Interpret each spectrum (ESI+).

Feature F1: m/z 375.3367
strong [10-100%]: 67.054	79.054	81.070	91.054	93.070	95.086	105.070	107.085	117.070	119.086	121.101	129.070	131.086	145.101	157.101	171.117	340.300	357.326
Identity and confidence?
C24H43N2O+; most likely C24H42N2O as [M+H]+. No structure assigned. (p = 0.78). Elutes at 2.8 min.
Peak assignments: 67.054 C5H7+; 79.054 C6H7+; 81.070 C6H9+; 91.054 C7H7+; 93.070 C7H9+; 95.086 C7H11+; 105.070 C8H9+; 107.085 C8H11+; 117.070 C9H9+; 119.086 C9H11+; 121.101 C9H13+; 129.070 C10H9+; 131.086 C10H11+; 145.101 C11H13+; 157.101 C12H13+; 171.117 C13H15+; 340.300 C24H38N+; 357.326 C24H41N2+

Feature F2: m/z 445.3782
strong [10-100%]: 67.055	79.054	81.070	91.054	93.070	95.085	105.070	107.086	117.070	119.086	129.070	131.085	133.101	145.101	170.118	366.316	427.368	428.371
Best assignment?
Best ion formula, uncertain: C28H49N2O2+. This ion alone may not settle the call. (p = 0.53). Elutes at 2.8 min.
Peak assignments: 67.055 C5H7+; 79.054 C6H7+; 81.070 C6H9+; 91.054 C7H7+; 93.070 C7H9+; 95.085 C7H11+; 105.070 C8H9+; 107.086 C8H11+; 117.070 C9H9+; 119.086 C9H11+; 129.070 C10H9+; 131.085 C10H11+; 133.101 C10H13+; 145.101 C11H13+; 170.118 C9H16NO2+; 366.316 C26H40N+; 427.368 C28H47N2O+

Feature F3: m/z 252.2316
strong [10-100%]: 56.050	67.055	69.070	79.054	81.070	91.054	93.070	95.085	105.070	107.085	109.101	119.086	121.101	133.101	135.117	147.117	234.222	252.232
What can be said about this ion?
C16H30NO+; most likely C16H29NO as [M+H]+. No structure assigned. (p = 0.86). Elutes at 2.8 min.
Peak assignments: 56.050 C3H6N+; 67.055 C5H7+; 69.070 C5H9+; 79.054 C6H7+; 81.070 C6H9+; 91.054 C7H7+; 93.070 C7H9+; 95.085 C7H11+; 105.070 C8H9+; 107.085 C8H11+; 109.101 C8H13+; 119.086 C9H11+; 121.101 C9H13+; 133.101 C10H13+; 135.117 C10H15+; 234.222 C16H28N+; 252.232 C16H30NO+ (precursor)

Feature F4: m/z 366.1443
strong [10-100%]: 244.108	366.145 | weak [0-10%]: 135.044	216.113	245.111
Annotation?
Composition C20H20N3O4+; not identified further. (p = 1.00). Elutes at 2.9 min.
Peak assignments: 135.044 C8H7O2+; 216.113 C12H14N3O+; 244.108 C13H14N3O2+; 366.145 C20H20N3O4+ (precursor)

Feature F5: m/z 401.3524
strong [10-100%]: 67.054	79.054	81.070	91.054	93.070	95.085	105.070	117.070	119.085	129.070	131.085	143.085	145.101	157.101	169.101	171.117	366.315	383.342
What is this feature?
C26H45N2O+; most likely C26H44N2O as [M+H]+. No structure assigned. (p = 0.74). Elutes at 2.9 min.
Peak assignments: 67.054 C5H7+; 79.054 C6H7+; 81.070 C6H9+; 91.054 C7H7+; 93.070 C7H9+; 95.085 C7H11+; 105.070 C8H9+; 117.070 C9H9+; 119.085 C9H11+; 129.070 C10H9+; 131.085 C10H11+; 143.085 C11H11+; 145.101 C11H13+; 157.101 C12H13+; 169.101 C13H13+; 171.117 C13H15+; 366.315 C26H40N+; 383.342 C26H43N2+

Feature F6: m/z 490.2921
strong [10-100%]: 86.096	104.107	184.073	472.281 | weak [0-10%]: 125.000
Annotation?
C24H45NO7P+; most likely C24H44NO7P as [M+H]+. No structure assigned. (p = 0.95). Elutes at 3.0 min.
Peak assignments: 86.096 C5H12N+; 104.107 C5H14NO+; 125.000 C2H6O4P+; 184.073 C5H15NO4P+; 472.281 C24H43NO6P+

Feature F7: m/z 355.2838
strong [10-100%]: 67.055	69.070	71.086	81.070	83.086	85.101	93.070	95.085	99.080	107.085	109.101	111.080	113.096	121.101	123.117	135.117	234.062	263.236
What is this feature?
Composition C21H39O4+; not identified further. (p = 1.00). Elutes at 3.0 min.
Peak assignments: 67.055 C5H7+; 69.070 C5H9+; 71.086 C5H11+; 81.070 C6H9+; 83.086 C6H11+; 85.101 C6H13+; 93.070 C7H9+; 95.085 C7H11+; 99.080 C6H11O+; 107.085 C8H11+; 109.101 C8H13+; 111.080 C7H11O+; 113.096 C7H13O+; 121.101 C9H13+; 123.117 C9H15+; 135.117 C10H15+; 263.236 C18H31O+

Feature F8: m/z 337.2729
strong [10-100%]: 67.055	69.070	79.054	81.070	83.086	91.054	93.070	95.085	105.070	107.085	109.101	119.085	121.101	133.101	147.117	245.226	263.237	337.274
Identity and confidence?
Composition C21H37O3+; not identified further. (p = 1.00). Elutes at 3.0 min.
Peak assignments: 67.055 C5H7+; 69.070 C5H9+; 79.054 C6H7+; 81.070 C6H9+; 83.086 C6H11+; 91.054 C7H7+; 93.070 C7H9+; 95.085 C7H11+; 105.070 C8H9+; 107.085 C8H11+; 109.101 C8H13+; 119.085 C9H11+; 121.101 C9H13+; 133.101 C10H13+; 147.117 C11H15+; 245.226 C18H29+; 263.237 C18H31O+; 337.274 C21H37O3+ (precursor)

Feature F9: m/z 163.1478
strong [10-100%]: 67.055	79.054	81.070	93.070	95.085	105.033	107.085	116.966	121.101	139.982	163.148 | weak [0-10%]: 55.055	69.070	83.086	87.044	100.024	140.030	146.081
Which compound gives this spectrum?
Composition C12H19+; not identified further. (p = 0.99). Elutes at 3.0 min.
Peak assignments: 55.055 C4H7+; 67.055 C5H7+; 69.070 C5H9+; 79.054 C6H7+; 81.070 C6H9+; 83.086 C6H11+; 93.070 C7H9+; 95.085 C7H11+; 107.085 C8H11+; 121.101 C9H13+; 163.148 C12H19+ (precursor)

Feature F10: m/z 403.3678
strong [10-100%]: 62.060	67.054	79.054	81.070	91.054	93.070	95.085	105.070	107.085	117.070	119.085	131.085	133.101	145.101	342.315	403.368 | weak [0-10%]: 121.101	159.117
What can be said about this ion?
C26H47N2O+; most likely C26H46N2O as [M+H]+. No structure assigned. (p = 0.84). Elutes at 3.1 min.
Peak assignments: 62.060 C2H8NO+; 67.054 C5H7+; 79.054 C6H7+; 81.070 C6H9+; 91.054 C7H7+; 93.070 C7H9+; 95.085 C7H11+; 105.070 C8H9+; 107.085 C8H11+; 117.070 C9H9+; 119.085 C9H11+; 121.101 C9H13+; 131.085 C10H11+; 133.101 C10H13+; 145.101 C11H13+; 159.117 C12H15+; 342.315 C24H40N+; 403.368 C26H47N2O+ (precursor)

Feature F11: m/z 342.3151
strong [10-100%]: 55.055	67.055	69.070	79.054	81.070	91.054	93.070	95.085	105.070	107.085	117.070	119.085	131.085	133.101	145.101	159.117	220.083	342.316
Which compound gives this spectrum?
Composition C24H40N+; not identified further. This ion alone may not settle the call. (p = 0.90). Elutes at 3.1 min.
Peak assignments: 55.055 C4H7+; 67.055 C5H7+; 69.070 C5H9+; 79.054 C6H7+; 81.070 C6H9+; 91.054 C7H7+; 93.070 C7H9+; 95.085 C7H11+; 105.070 C8H9+; 107.085 C8H11+; 117.070 C9H9+; 119.085 C9H11+; 131.085 C10H11+; 133.101 C10H13+; 145.101 C11H13+; 159.117 C12H15+; 342.316 C24H40N+ (precursor)

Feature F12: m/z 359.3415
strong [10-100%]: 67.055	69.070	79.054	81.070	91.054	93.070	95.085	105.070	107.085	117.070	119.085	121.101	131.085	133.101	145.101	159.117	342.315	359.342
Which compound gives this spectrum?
C24H43N2+; most likely C24H42N2 as [M+H]+. No structure assigned. (p = 0.87). Elutes at 3.1 min.
Peak assignments: 67.055 C5H7+; 69.070 C5H9+; 79.054 C6H7+; 81.070 C6H9+; 91.054 C7H7+; 93.070 C7H9+; 95.085 C7H11+; 105.070 C8H9+; 107.085 C8H11+; 117.070 C9H9+; 119.085 C9H11+; 121.101 C9H13+; 131.085 C10H11+; 133.101 C10H13+; 145.101 C11H13+; 159.117 C12H15+; 342.315 C24H40N+; 359.342 C24H43N2+ (precursor)

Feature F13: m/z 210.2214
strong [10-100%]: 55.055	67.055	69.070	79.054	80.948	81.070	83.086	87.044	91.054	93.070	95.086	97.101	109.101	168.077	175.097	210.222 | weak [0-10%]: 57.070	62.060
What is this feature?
Composition C14H28N+; not identified further. (p = 1.00). Elutes at 3.1 min.
Peak assignments: 55.055 C4H7+; 57.070 C4H9+; 67.055 C5H7+; 69.070 C5H9+; 79.054 C6H7+; 81.070 C6H9+; 83.086 C6H11+; 93.070 C7H9+; 95.086 C7H11+; 97.101 C7H13+; 109.101 C8H13+; 210.222 C14H28N+ (precursor)

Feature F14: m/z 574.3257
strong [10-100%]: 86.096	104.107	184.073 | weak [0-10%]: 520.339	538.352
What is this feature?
Composition C26H54ClNO8P+; not identified further. (p = 0.90). Elutes at 3.1 min.
Possible structures for C26H54ClNO8P [M]+ (probability): CCCCCCCCC(O)C(Cl)CCCCCCCC(=O)OC(CO)CO[P+]([O-])(O)OCC[N+](C)(C)C 0.14; other 0.86
Peak assignments: 86.096 C5H12N+; 104.107 C5H14NO+; 520.339 C26H51NO7P+; 538.352 C26H53NO8P+

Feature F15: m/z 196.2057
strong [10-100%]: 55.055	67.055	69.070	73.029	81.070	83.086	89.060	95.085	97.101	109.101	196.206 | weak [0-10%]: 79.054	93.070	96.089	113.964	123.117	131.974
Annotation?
Composition C13H26N+; not identified further. (p = 1.00). Elutes at 3.2 min.
Peak assignments: 55.055 C4H7+; 67.055 C5H7+; 69.070 C5H9+; 79.054 C6H7+; 81.070 C6H9+; 83.086 C6H11+; 93.070 C7H9+; 95.085 C7H11+; 97.101 C7H13+; 109.101 C8H13+; 123.117 C9H15+; 196.206 C13H26N+ (precursor)

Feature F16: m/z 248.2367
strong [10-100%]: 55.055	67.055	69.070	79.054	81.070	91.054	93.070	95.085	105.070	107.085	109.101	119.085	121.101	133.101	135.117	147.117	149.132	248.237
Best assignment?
Composition C17H30N+; not identified further. (p = 1.00). Elutes at 3.2 min.
Peak assignments: 55.055 C4H7+; 67.055 C5H7+; 69.070 C5H9+; 79.054 C6H7+; 81.070 C6H9+; 91.054 C7H7+; 93.070 C7H9+; 95.085 C7H11+; 105.070 C8H9+; 107.085 C8H11+; 109.101 C8H13+; 119.085 C9H11+; 121.101 C9H13+; 133.101 C10H13+; 135.117 C10H15+; 147.117 C11H15+; 149.132 C11H17+; 248.237 C17H30N+ (precursor)

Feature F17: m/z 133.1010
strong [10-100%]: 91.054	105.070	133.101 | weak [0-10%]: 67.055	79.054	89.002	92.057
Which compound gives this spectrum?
Composition C10H13+; not identified further. (p = 1.00) Co-elutes with F16, which gives this ion as a fragment: possibly formed in the source. Elutes at 3.2 min.
Peak assignments: 67.055 C5H7+; 79.054 C6H7+; 91.054 C7H7+; 105.070 C8H9+; 133.101 C10H13+ (precursor)

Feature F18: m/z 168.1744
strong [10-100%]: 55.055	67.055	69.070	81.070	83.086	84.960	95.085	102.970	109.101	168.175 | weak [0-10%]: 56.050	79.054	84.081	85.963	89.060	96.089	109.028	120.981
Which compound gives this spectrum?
Composition C11H22N+; not identified further. (p = 1.00). Elutes at 3.2 min.
Peak assignments: 55.055 C4H7+; 56.050 C3H6N+; 67.055 C5H7+; 69.070 C5H9+; 79.054 C6H7+; 81.070 C6H9+; 83.086 C6H11+; 84.081 C5H10N+; 95.085 C7H11+; 109.101 C8H13+; 168.175 C11H22N+ (precursor)

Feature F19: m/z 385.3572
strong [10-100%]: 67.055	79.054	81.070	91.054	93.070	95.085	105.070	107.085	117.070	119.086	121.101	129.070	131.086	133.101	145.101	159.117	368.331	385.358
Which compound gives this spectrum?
C26H45N2+; most likely C26H44N2 as [M+H]+. No structure assigned. (p = 0.82). Elutes at 3.2 min.
Peak assignments: 67.055 C5H7+; 79.054 C6H7+; 81.070 C6H9+; 91.054 C7H7+; 93.070 C7H9+; 95.085 C7H11+; 105.070 C8H9+; 107.085 C8H11+; 117.070 C9H9+; 119.086 C9H11+; 121.101 C9H13+; 129.070 C10H9+; 131.086 C10H11+; 133.101 C10H13+; 145.101 C11H13+; 159.117 C12H15+; 368.331 C26H42N+; 385.358 C26H45N2+ (precursor)

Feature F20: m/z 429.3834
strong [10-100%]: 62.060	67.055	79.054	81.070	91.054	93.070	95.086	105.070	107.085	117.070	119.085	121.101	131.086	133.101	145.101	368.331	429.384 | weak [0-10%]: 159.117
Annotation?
Best ion formula, uncertain: C28H49N2O+. (p = 0.78). Elutes at 3.2 min.
Peak assignments: 62.060 C2H8NO+; 67.055 C5H7+; 79.054 C6H7+; 81.070 C6H9+; 91.054 C7H7+; 93.070 C7H9+; 95.086 C7H11+; 105.070 C8H9+; 107.085 C8H11+; 117.070 C9H9+; 119.085 C9H11+; 121.101 C9H13+; 131.086 C10H11+; 133.101 C10H13+; 145.101 C11H13+; 159.117 C12H15+; 368.331 C26H42N+; 429.384 C28H49N2O+ (precursor)

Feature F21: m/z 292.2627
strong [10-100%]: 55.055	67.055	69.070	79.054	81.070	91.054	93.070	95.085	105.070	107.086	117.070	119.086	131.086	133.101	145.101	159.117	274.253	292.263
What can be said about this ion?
Composition C19H34NO+; not identified further. (p = 1.00). Elutes at 3.3 min.
Peak assignments: 55.055 C4H7+; 67.055 C5H7+; 69.070 C5H9+; 79.054 C6H7+; 81.070 C6H9+; 91.054 C7H7+; 93.070 C7H9+; 95.085 C7H11+; 105.070 C8H9+; 107.086 C8H11+; 117.070 C9H9+; 119.086 C9H11+; 131.086 C10H11+; 133.101 C10H13+; 145.101 C11H13+; 159.117 C12H15+; 274.253 C19H32N+; 292.263 C19H34NO+ (precursor)

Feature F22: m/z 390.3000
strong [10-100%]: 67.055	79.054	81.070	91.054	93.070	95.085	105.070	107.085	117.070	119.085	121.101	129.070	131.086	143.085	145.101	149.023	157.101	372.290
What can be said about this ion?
C24H40NO3+; most likely C24H39NO3 as [M+H]+. No structure assigned. (p = 0.72). Elutes at 3.3 min.
Peak assignments: 67.055 C5H7+; 79.054 C6H7+; 81.070 C6H9+; 91.054 C7H7+; 93.070 C7H9+; 95.085 C7H11+; 105.070 C8H9+; 107.085 C8H11+; 117.070 C9H9+; 119.085 C9H11+; 121.101 C9H13+; 129.070 C10H9+; 131.086 C10H11+; 143.085 C11H11+; 145.101 C11H13+; 149.023 C8H5O3+; 157.101 C12H13+; 372.290 C24H38NO2+

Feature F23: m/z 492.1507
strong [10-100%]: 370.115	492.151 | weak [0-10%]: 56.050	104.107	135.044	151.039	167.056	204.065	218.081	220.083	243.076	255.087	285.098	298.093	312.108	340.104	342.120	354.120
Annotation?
C24H22N5O7+; most likely C24H21N5O7 as [M+H]+. No structure assigned. (p = 0.98). Elutes at 3.3 min.
Possible structures for C24H21N5O7 [M+H]+ (probability): CN1C(=O)N=C(Nc2nc(Cc3ccc4c(c3)OCO4)c(Cc3ccc4c(c3O)OCO4)n2C)C1=O (in silico) 0.09; CN1C(=O)N=C(Nc2nc(Cc3ccc4c(c3)OCO4)c(Cc3cc4c(cc3O)OCO4)n2C)C1=O (in silico) 0.04; other 0.87
Peak assignments: 56.050 C3H6N+; 135.044 C8H7O2+; 151.039 C8H7O3+; 167.056 C6H7N4O2+; 204.065 C11H10NO3+; 218.081 C12H12NO3+; 220.083 C9H10N5O2+; 243.076 C13H11N2O3+; 340.104 C16H14N5O4+; 342.120 C16H16N5O4+; 354.120 C17H16N5O4+; 370.115 C17H16N5O5+; 492.151 C24H22N5O7+ (precursor)

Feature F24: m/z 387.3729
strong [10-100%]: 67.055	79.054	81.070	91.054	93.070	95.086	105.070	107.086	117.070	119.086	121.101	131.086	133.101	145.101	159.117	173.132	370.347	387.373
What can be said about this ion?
C26H47N2+; most likely C26H46N2 as [M+H]+. No structure assigned. (p = 0.94). Elutes at 3.4 min.
Possible structures for C26H46N2 [M+H]+ (probability): NCCCCC=CCC=CCC=CCC=CCC=CCCCCCCCCN (in silico) 0.13; other 0.87
Peak assignments: 67.055 C5H7+; 79.054 C6H7+; 81.070 C6H9+; 91.054 C7H7+; 93.070 C7H9+; 95.086 C7H11+; 105.070 C8H9+; 107.086 C8H11+; 117.070 C9H9+; 119.086 C9H11+; 121.101 C9H13+; 131.086 C10H11+; 133.101 C10H13+; 145.101 C11H13+; 159.117 C12H15+; 173.132 C13H17+; 370.347 C26H44N+; 387.373 C26H47N2+ (precursor)

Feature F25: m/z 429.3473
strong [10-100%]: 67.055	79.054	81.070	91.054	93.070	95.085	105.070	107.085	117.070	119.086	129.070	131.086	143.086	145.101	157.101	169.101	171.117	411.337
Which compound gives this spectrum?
C27H45N2O2+ fits the precursor and fragments; [M+H]+ of C27H44N2O2. Structure not assigned. Elutes at 3.4 min.
Peak assignments: 67.055 C5H7+; 79.054 C6H7+; 81.070 C6H9+; 91.054 C7H7+; 93.070 C7H9+; 95.085 C7H11+; 105.070 C8H9+; 107.085 C8H11+; 117.070 C9H9+; 119.086 C9H11+; 129.070 C10H9+; 131.086 C10H11+; 143.086 C11H11+; 145.101 C11H13+; 157.101 C12H13+; 169.101 C13H13+; 171.117 C13H15+; 411.337 C27H43N2O+

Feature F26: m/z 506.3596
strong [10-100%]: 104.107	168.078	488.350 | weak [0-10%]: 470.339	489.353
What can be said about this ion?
Composition C26H53NO6P+; not identified further. (p = 0.99). Elutes at 3.5 min.
Peak assignments: 104.107 C5H14NO+; 168.078 C5H15NO3P+; 470.339 C26H49NO4P+; 488.350 C26H51NO5P+

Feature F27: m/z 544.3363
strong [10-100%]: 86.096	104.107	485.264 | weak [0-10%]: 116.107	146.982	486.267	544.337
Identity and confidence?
C26H52NNaO7P+; most likely C26H52NO7P as [M+Na]+. No structure assigned. (p = 0.99). Elutes at 3.5 min.
Peak assignments: 86.096 C5H12N+; 104.107 C5H14NO+; 116.107 C6H14NO+; 146.982 C2H5NaO4P+; 485.264 C23H43NaO7P+; 544.337 C26H52NNaO7P+ (precursor)

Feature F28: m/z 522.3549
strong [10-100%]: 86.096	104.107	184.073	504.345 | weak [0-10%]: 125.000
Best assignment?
LPC 18:1, C26H52NO7P, [M+H]+ (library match). Elutes at 3.5 min.
Peak assignments: 86.096 C5H12N+; 104.107 C5H14NO+; 125.000 C2H6O4P+; 184.073 C5H15NO4P+; 504.345 C26H51NO6P+

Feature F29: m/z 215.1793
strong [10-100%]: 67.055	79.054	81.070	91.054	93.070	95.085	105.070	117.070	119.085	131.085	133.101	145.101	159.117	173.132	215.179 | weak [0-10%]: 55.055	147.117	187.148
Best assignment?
Composition C16H23+; not identified further. (p = 1.00). Elutes at 3.5 min.
Peak assignments: 55.055 C4H7+; 67.055 C5H7+; 79.054 C6H7+; 81.070 C6H9+; 91.054 C7H7+; 93.070 C7H9+; 95.085 C7H11+; 105.070 C8H9+; 117.070 C9H9+; 119.085 C9H11+; 131.085 C10H11+; 133.101 C10H13+; 145.101 C11H13+; 147.117 C11H15+; 159.117 C12H15+; 173.132 C13H17+; 187.148 C14H19+; 215.179 C16H23+ (precursor)

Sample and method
Source given for the study: environmental samples
Mass spectrometer: Q Exactive
Preparation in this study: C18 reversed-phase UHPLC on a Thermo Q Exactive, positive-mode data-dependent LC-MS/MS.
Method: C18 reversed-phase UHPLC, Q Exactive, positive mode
Project: EMP 500 Metabolomics
MassIVE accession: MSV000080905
